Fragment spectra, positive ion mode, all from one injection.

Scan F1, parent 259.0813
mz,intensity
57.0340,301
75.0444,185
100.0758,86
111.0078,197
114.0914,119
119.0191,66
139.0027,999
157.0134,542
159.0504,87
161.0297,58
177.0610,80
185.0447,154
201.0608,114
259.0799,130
The ion is C11H15O7+. Estimated probability 0.97. Retention 29 s.
Annotated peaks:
  57.0340 C3H5O+
  75.0444 C3H7O2+
  111.0078 C5H3O3+
  157.0134 C6H5O5+
  185.0447 C8H9O5+
  259.0799 C11H15O7+ (precursor)

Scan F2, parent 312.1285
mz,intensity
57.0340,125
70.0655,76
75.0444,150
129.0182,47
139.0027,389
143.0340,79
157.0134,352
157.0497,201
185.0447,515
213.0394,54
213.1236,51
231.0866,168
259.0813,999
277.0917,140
Likely formula C11H18O9 ([M+NH4]+, ion C11H22NO9+). Estimated probability 0.98. Retention 29 s.
Annotated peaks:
  57.0340 C3H5O+
  75.0444 C3H7O2+
  129.0182 C5H5O4+
  143.0340 C6H7O4+
  157.0134 C6H5O5+
  157.0497 C7H9O4+
  185.0447 C8H9O5+
  213.0394 C9H9O6+
  231.0866 C10H15O6+
  259.0813 C11H15O7+
  277.0917 C11H17O8+

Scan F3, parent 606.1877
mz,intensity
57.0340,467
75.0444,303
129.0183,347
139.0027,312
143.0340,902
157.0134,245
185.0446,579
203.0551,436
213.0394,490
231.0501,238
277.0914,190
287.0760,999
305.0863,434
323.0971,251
Likely formula C21H32O19 ([M+NH4]+, ion C21H36NO19+). Estimated probability 0.93. Retention 31 s.
Chance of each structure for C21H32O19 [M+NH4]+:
  0.17 O=C(CC(O)(CC(=O)OCC(O)COC(=O)CC(O)(CC(=O)OCC(O)CO)C(=O)O)C(=O)O)OCC(O)CO (in silico)
  0.03 O=C(O)CC(O)(CC(=O)OCC(O)COC(=O)CC(O)(CC(=O)OCC(O)CO)C(=O)O)C(=O)OCC(O)CO (in silico)
  0.80 none of these
Annotated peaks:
  57.0340 C3H5O+
  75.0444 C3H7O2+
  129.0183 C5H5O4+
  143.0340 C6H7O4+
  157.0134 C6H5O5+
  185.0446 C8H9O5+
  203.0551 C8H11O6+
  213.0394 C9H9O6+
  231.0501 C9H11O7+
  277.0914 C11H17O8+
  287.0760 C12H15O8+
  305.0863 C12H17O9+
  323.0971 C12H19O10+

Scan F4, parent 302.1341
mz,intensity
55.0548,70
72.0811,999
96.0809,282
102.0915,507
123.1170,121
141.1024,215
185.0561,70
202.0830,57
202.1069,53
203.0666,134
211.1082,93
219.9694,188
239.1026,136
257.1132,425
Likely formula C12H19N3O6 ([M+H]+, ion C12H20N3O6+). Estimated probability 0.79. Retention 39 s.
Chance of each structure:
  0.07 C=C(NC(=O)C(N)C(C)C)C(=O)NC(CC(=O)O)C(=O)O as [M+H]+ (in silico)
  0.06 Val-Ser-Asp, CC(C)C(N)C(=O)NC(CO)C(=O)NC(CC(=O)O)C(=O)O as [M+H-H2O]+
  0.87 none of these
Annotated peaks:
  55.0548 C4H7+
  72.0811 C4H10N+
  96.0809 C6H10N+
  102.0915 C5H12NO+
  123.1170 C9H15+
  141.1024 C7H13N2O+
  185.0561 C7H9N2O4+
  202.0830 C7H12N3O4+
  202.1069 C9H16NO4+
  203.0666 C7H11N2O5+
  211.1082 C10H15N2O3+
  239.1026 C11H15N2O4+
  257.1132 C11H17N2O5+

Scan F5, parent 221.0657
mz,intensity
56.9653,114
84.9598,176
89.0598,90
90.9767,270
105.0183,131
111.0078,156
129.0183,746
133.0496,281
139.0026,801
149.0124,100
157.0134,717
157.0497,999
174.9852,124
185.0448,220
Likely formula C8H12O7 ([M+H]+, ion C8H13O7+). Estimated probability 0.94. Retention 43 s.
Chance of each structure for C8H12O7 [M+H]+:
  0.06 2-(2-ethoxy-2-oxoethyl)-2-hydroxybutanedioic acid, CCOC(=O)CC(O)(CC(=O)O)C(=O)O
  0.05 CCOC(=O)C1OC(=O)C(O)C(O)C1O
  0.04 3-ethoxycarbonyl-2,3-dihydroxy-4-oxopentanoic acid, CCOC(=O)C(O)(C(C)=O)C(O)C(=O)O
  0.04 3-ethoxycarbonyl-3-hydroxypentanedioic acid, CCOC(=O)C(O)(CC(=O)O)CC(=O)O
  0.81 none of these
Annotated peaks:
  89.0598 C4H9O2+
  105.0183 C3H5O4+
  111.0078 C5H3O3+
  129.0183 C5H5O4+
  133.0496 C5H9O4+
  157.0134 C6H5O5+
  157.0497 C7H9O4+
  185.0448 C8H9O5+

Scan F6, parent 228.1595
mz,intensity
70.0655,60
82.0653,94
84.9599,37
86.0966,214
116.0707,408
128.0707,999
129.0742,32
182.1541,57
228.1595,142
Likely formula C12H21NO3 ([M+H]+, ion C12H22NO3+). Class: Carboxylic acids and derivatives. Estimated probability 0.87. Retention 70 s.
Annotated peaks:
  70.0655 C4H8N+
  82.0653 C5H8N+
  86.0966 C5H12N+
  116.0707 C5H10NO2+
  128.0707 C6H10NO2+
  182.1541 C11H20NO+
  228.1595 C12H22NO3+ (precursor)

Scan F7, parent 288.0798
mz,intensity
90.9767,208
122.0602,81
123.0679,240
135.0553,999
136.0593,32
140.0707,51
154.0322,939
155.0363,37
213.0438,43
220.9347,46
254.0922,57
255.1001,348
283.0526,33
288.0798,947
Likely formula C14H13N3O2S ([M+H]+, ion C14H14N3O2S+). Estimated probability 0.97. Retention 105 s.
Chance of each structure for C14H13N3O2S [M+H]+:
  0.43 Cc1c(CSc2nc3ccc(O)cc3[nH]2)[nH]ccc1=O
  0.07 Cc1c(O)ccnc1CSc1nc2c(O)cccc2[nH]1 (in silico)
  0.50 none of these
Annotated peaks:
  122.0602 C7H8NO+
  123.0679 C7H9NO+•
  135.0553 C7H7N2O+
  140.0707 C7H10NO2+
  154.0322 C7H8NOS+
  254.0922 C14H12N3O2+
  255.1001 C14H13N3O2+•
  288.0798 C14H14N3O2S+ (precursor)

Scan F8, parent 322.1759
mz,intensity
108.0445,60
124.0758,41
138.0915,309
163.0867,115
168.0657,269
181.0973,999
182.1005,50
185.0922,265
Tentative composition C16H24N3O4+. This ion alone may not settle the call. Estimated probability 0.78. Retention 128 s.
Annotated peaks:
  108.0445 C6H6NO+
  124.0758 C7H10NO+
  138.0915 C8H12NO+
  163.0867 C9H11N2O+
  168.0657 C8H10NO3+
  181.0973 C9H13N2O2+
  185.0922 C8H13N2O3+

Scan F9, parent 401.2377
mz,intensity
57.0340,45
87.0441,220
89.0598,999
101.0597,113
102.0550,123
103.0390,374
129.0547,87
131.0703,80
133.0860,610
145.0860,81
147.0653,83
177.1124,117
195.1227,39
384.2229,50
Likely formula C17H36O10 ([M+H]+, ion C17H37O10+). Estimated probability 0.95. Retention 140 s.
Annotated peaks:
  57.0340 C3H5O+
  87.0441 C4H7O2+
  89.0598 C4H9O2+
  101.0597 C5H9O2+
  103.0390 C4H7O3+
  129.0547 C6H9O3+
  131.0703 C6H11O3+
  145.0860 C7H13O3+
  147.0653 C6H11O4+
  177.1124 C8H17O4+

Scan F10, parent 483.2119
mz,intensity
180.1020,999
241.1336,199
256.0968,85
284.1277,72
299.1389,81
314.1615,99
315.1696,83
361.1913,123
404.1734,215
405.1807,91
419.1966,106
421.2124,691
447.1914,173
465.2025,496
Likely formula C26H30N2O7 ([M+H]+, ion C26H31N2O7+). Estimated probability 0.91. Retention 149 s.
Annotated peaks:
  180.1020 C10H14NO2+
  241.1336 C15H17N2O+
  256.0968 C15H14NO3+
  284.1277 C17H18NO3+
  299.1389 C17H19N2O3+
  315.1696 C18H23N2O3+
  361.1913 C23H25N2O2+
  404.1734 C24H24N2O4+•
  405.1807 C24H25N2O4+
  419.1966 C25H27N2O4+
  421.2124 C25H29N2O4+
  447.1914 C26H27N2O5+
  465.2025 C26H29N2O6+

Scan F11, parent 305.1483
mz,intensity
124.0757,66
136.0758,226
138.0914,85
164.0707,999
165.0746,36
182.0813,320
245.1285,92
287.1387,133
The ion is C16H21N2O4+. Estimated probability 0.99. Retention 170 s.
Annotated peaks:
  124.0757 C7H10NO+
  136.0758 C8H10NO+
  138.0914 C8H12NO+
  164.0707 C9H10NO2+
  182.0813 C9H12NO3+
  245.1285 C14H17N2O2+
  287.1387 C16H19N2O3+

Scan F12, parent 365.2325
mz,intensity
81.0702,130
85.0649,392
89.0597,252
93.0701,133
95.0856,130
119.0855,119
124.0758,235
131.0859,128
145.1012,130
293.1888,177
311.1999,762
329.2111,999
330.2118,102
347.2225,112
The ion is C21H33O5+. Estimated probability 0.99. Retention 174 s.
Annotated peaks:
  81.0702 C6H9+
  85.0649 C5H9O+
  93.0701 C7H9+
  95.0856 C7H11+
  119.0855 C9H11+
  131.0859 C10H11+
  145.1012 C11H13+
  293.1888 C21H25O+
  311.1999 C21H27O2+
  329.2111 C21H29O3+
  347.2225 C21H31O4+

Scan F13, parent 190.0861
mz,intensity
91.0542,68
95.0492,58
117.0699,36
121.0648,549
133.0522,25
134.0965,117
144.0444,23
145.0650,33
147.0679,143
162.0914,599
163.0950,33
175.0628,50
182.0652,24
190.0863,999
The ion is C11H12NO2+. Estimated probability 1.00. Retention 183 s.
Annotated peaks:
  91.0542 C7H7+
  95.0492 C6H7O+
  117.0699 C9H9+
  121.0648 C8H9O+
  134.0965 C9H12N+
  145.0650 C10H9O+
  147.0679 C9H9NO+•
  162.0914 C10H12NO+
  190.0863 C11H12NO2+ (precursor)

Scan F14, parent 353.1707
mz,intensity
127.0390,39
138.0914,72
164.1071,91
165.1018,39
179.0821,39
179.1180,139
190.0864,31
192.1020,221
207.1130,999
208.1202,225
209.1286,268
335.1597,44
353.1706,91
Tentative composition C17H25N2O6+. This ion alone may not settle the call. Estimated probability 0.62. Retention 187 s.
Annotated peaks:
  138.0914 C8H12NO+
  164.1071 C10H14NO+
  179.1180 C10H15N2O+
  192.1020 C11H14NO2+
  207.1130 C11H15N2O2+
  208.1202 C11H16N2O2+•
  209.1286 C11H17N2O2+
  335.1597 C17H23N2O5+
  353.1706 C17H25N2O6+ (precursor)

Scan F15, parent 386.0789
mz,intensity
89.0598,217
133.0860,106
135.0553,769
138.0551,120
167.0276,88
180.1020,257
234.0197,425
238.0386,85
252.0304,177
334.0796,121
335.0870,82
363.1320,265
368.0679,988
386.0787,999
Likely formula C16H14F3N3O3S ([M+H]+, ion C16H15F3N3O3S+). Estimated probability 0.93. Retention 189 s.
Chance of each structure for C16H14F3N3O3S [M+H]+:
  0.12 Cc1c(OCC(F)(F)F)ccnc1CS(=O)c1nc2ccc(O)cc2[nH]1
  0.10 OCc1c(OCC(F)(F)F)ccnc1CSc1nc2c(O)cccc2[nH]1 (in silico)
  0.78 none of these
Annotated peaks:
  135.0553 C7H7N2O+
  138.0551 C7H8NO2+
  180.1020 C10H14NO2+
  234.0197 C9H7F3NOS+
  252.0304 C9H9F3NO2S+
  334.0796 C16H11F3N3O2+
  368.0679 C16H13F3N3O2S+
  386.0787 C16H15F3N3O3S+ (precursor)

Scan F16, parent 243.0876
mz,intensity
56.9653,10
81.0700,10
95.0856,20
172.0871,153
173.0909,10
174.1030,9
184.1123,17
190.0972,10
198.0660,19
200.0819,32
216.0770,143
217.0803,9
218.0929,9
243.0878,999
Putatively lumichrome (C12H10N4O2, [M+H]+): c12nc(O)nc(O)c1nc1cc(C)c(C)cc1n2. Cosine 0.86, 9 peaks. Retention 193 s.
Annotated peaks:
  172.0871 C10H10N3+
  198.0660 C11H8N3O+
  200.0819 C11H10N3O+
  216.0770 C11H10N3O2+
  243.0878 C12H11N4O2+ (precursor)

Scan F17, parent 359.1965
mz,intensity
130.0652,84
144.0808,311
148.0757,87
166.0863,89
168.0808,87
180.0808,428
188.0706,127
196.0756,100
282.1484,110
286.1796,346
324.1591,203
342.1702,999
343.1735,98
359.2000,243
Likely formula C20H26N2O4 ([M+H]+, ion C20H27N2O4+). Estimated probability 0.86. Retention 216 s.
Chance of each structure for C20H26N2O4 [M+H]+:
  0.17 O=C(O)CCCCCCCC1NC(C(=O)O)Cc2c1[nH]c1ccccc21 (in silico)
  0.83 none of these
Annotated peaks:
  130.0652 C9H8N+
  144.0808 C10H10N+
  148.0757 C9H10NO+
  166.0863 C9H12NO2+
  168.0808 C12H10N+
  180.0808 C13H10N+
  188.0706 C11H10NO2+
  196.0756 C13H10NO+
  282.1484 C18H20NO2+
  286.1796 C18H24NO2+
  324.1591 C20H22NO3+
  342.1702 C20H24NO4+
  359.2000 C20H27N2O4+ (precursor)

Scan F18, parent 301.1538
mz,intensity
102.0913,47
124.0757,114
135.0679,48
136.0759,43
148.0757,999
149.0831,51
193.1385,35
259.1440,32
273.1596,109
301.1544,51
The ion is C17H21N2O3+. Estimated probability 1.00. Retention 217 s.
Annotated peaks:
  102.0913 C5H12NO+
  124.0757 C7H10NO+
  136.0759 C8H10NO+
  148.0757 C9H10NO+
  273.1596 C16H21N2O2+
  301.1544 C17H21N2O3+ (precursor)

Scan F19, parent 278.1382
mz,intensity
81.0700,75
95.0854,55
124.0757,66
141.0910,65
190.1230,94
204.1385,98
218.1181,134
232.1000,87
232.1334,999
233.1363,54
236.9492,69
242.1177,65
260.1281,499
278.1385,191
Likely formula C15H19NO4 ([M+H]+, ion C15H20NO4+). Estimated probability 0.86. Retention 218 s.
Annotated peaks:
  81.0700 C6H9+
  95.0854 C7H11+
  124.0757 C7H10NO+
  141.0910 C8H13O2+
  190.1230 C12H16NO+
  204.1385 C13H18NO+
  218.1181 C13H16NO2+
  232.1334 C14H18NO2+
  242.1177 C15H16NO2+
  260.1281 C15H18NO3+
  278.1385 C15H20NO4+ (precursor)

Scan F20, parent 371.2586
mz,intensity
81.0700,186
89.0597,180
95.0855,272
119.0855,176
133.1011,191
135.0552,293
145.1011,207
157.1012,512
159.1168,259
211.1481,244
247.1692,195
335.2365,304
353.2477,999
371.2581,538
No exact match. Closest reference: 3a,4b,7a-trihydroxy-5b-cholanoic acid, CC(CCC(=O)O)C1CCC2C3C(O)CC4C(O)C(O)CCC4(C)C3CCC12C ([M+H-2H2O]+ 373.2737), shifted by -2.0157 (-H2). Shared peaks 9, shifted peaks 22. Ion formula C24H35O3+. The formula is firmer than the structure. Retention 219 s.
Annotated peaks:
  95.0855 C7H11+
  119.0855 C9H11+
  145.1011 C11H13+
  157.1012 C12H13+
  159.1168 C12H15+
  211.1481 C16H19+
  247.1692 C16H23O2+
  335.2365 C24H31O+
  353.2477 C24H33O2+
  371.2581 C24H35O3+ (precursor)

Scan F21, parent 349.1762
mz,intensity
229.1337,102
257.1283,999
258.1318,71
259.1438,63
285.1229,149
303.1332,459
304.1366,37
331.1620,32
Likely formula C18H24N2O5 ([M+H]+, ion C18H25N2O5+). Estimated probability 0.72. Retention 227 s.
Annotated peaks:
  229.1337 C14H17N2O+
  257.1283 C15H17N2O2+
  259.1438 C15H19N2O2+
  285.1229 C16H17N2O3+
  303.1332 C16H19N2O4+

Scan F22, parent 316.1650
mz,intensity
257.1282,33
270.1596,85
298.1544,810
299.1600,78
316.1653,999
Likely formula C17H21N3O3 ([M+H]+, ion C17H22N3O3+). Estimated probability 0.89. Retention 244 s.
Chance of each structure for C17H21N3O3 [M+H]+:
  0.11 CCn1c(=O)c([N+](=O)[O-])c(N2CCC(C)CC2)c2ccccc21
  0.89 none of these
Annotated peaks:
  257.1282 C15H17N2O2+
  270.1596 C16H20N3O+
  298.1544 C17H20N3O2+
  316.1653 C17H22N3O3+ (precursor)

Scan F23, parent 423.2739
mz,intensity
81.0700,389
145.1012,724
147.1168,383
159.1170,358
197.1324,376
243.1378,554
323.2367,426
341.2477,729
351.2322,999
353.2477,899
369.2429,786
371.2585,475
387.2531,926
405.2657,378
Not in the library, but it fragments like 3-alpha-7-beta-12-keto (CC(CCC(=O)O)C1CCC2C3C(O)CC4CC(O)CCC4(C)C3CC(=O)C12C) offset by +15.9949 = +O. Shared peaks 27, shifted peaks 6. Ion C24H39O6+, neutral C24H38O6. The scaffold is a hypothesis. Retention 248 s.
Annotated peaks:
  81.0700 C6H9+
  145.1012 C11H13+
  147.1168 C11H15+
  159.1170 C12H15+
  197.1324 C15H17+
  323.2367 C23H31O+
  341.2477 C23H33O2+
  351.2322 C24H31O2+
  369.2429 C24H33O3+
  387.2531 C24H35O4+

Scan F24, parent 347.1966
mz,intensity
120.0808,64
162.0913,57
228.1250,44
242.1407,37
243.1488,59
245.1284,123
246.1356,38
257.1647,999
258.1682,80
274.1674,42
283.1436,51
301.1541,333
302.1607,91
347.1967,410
Likely formula C19H26N2O4 ([M+H]+, ion C19H27N2O4+). Estimated probability 0.73. Retention 252 s.
Annotated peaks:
  120.0808 C8H10N+
  162.0913 C10H12NO+
  243.1488 C15H19N2O+
  245.1284 C14H17N2O2+
  257.1647 C16H21N2O+
  283.1436 C17H19N2O2+
  301.1541 C17H21N2O3+
  347.1967 C19H27N2O4+ (precursor)

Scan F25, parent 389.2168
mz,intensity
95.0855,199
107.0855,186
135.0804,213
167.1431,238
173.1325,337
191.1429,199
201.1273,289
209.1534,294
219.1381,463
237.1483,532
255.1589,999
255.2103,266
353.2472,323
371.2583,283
Likely formula C19H32O8 ([M+H]+, ion C19H33O8+). Estimated probability 0.96. Retention 253 s.
Annotated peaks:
  95.0855 C7H11+
  107.0855 C8H11+
  135.0804 C9H11O+
  167.1431 C11H19O+
  173.1325 C13H17+
  191.1429 C13H19O+
  201.1273 C14H17O+
  209.1534 C13H21O2+
  237.1483 C14H21O3+
  255.1589 C14H23O4+

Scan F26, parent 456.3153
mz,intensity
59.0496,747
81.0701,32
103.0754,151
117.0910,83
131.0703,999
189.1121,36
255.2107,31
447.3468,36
Likely formula C21H42O9 ([M+NH4]+, ion C21H46NO9+). Estimated probability 0.95. Retention 254 s.
Chance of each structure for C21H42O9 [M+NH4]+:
  0.12 CC(O)COC(C)COC(C)COC(C)COC(C)COC(C)COC(C)C(=O)O (in silico)
  0.88 none of these
Annotated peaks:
  59.0496 C3H7O+
  103.0754 C5H11O2+
  117.0910 C6H13O2+
  131.0703 C6H11O3+

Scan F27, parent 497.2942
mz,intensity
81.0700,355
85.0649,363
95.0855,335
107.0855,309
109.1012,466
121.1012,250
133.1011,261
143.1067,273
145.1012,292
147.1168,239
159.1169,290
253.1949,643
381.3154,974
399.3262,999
The ion is C27H45O6S+. Estimated probability 0.95. Retention 259 s.
Annotated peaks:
  81.0700 C6H9+
  85.0649 C5H9O+
  95.0855 C7H11+
  107.0855 C8H11+
  109.1012 C8H13+
  143.1067 C8H15O2+
  145.1012 C11H13+
  147.1168 C11H15+
  159.1169 C12H15+
  253.1949 C19H25+
  399.3262 C27H43O2+

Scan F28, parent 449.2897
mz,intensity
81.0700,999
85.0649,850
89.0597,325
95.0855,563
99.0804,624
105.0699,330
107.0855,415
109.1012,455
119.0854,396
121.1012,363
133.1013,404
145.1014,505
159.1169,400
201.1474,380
The ion is C26H41O6+. Estimated probability 1.00. Retention 260 s.
Annotated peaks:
  81.0700 C6H9+
  85.0649 C5H9O+
  95.0855 C7H11+
  99.0804 C6H11O+
  105.0699 C8H9+
  107.0855 C8H11+
  109.1012 C8H13+
  119.0854 C9H11+
  145.1014 C11H13+
  159.1169 C12H15+

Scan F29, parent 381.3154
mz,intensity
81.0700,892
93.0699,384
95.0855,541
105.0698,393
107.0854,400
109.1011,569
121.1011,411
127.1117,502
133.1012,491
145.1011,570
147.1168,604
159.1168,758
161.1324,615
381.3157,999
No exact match. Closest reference: 24-oxocholesterol (LMST01010133), CC(C)C(=O)CCC(C)C1CCC2C3CC=C4CC(O)CCC4(C)C3CCC12C ([M+H-H2O]+ 383.3308), shifted by -2.0157 (-H2). 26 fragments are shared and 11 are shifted. That gives C27H41O+. The formula is firmer than the structure. Retention 269 s.
Annotated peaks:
  81.0700 C6H9+
  93.0699 C7H9+
  95.0855 C7H11+
  105.0698 C8H9+
  107.0854 C8H11+
  109.1011 C8H13+
  127.1117 C8H15O+
  145.1011 C11H13+
  147.1168 C11H15+
  159.1168 C12H15+
  161.1324 C12H17+
  381.3157 C27H41O+ (precursor)

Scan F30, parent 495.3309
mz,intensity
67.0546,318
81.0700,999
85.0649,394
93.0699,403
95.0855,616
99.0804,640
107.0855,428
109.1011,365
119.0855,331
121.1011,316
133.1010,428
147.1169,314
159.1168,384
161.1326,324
The ion is C28H47O7+. Estimated probability 0.99. Retention 277 s.
Chance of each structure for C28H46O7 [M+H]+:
  0.10 Pladienolide A, CCC(O)C(C)C1OC1CC(C)C=CC=C(C)C1OC(=O)CC(O)CCC(C)(O)C(O)C=CC1C
  0.07 CCC(O)C(C)C1OC1CC(C)C=CC=CC1OC(=O)C(C)C(O)CCC(C)(O)C(O)C=CC1C
  0.04 CCC(O)C(C)C1OC1CC(C)(O)C=CC=C(C)C1OC(=O)CC(O)CCC(C)(O)CC=CC1C
  0.03 CCC(O)C(C)C1OC1CC(C)C=CC=C(C)C1OC(=O)CC(O)CCC(C)(O)CCC(=O)C1C
  0.76 none of these
Annotated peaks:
  67.0546 C5H7+
  81.0700 C6H9+
  85.0649 C5H9O+
  93.0699 C7H9+
  95.0855 C7H11+
  99.0804 C6H11O+
  107.0855 C8H11+
  109.1011 C8H13+
  119.0855 C9H11+
  147.1169 C11H15+
  159.1168 C12H15+
  161.1326 C12H17+

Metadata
Species: Homo sapiens
Mass spectrometer: Q Exactive
Study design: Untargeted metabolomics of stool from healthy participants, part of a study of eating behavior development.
Method: C18 RP-UHPLC, Q Exactive, positive mode
Extract: ethanol-water (9:1)
Material: stool
Clinical group: healthy
Project: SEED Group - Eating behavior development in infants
Keywords: Metabolomics
Accession: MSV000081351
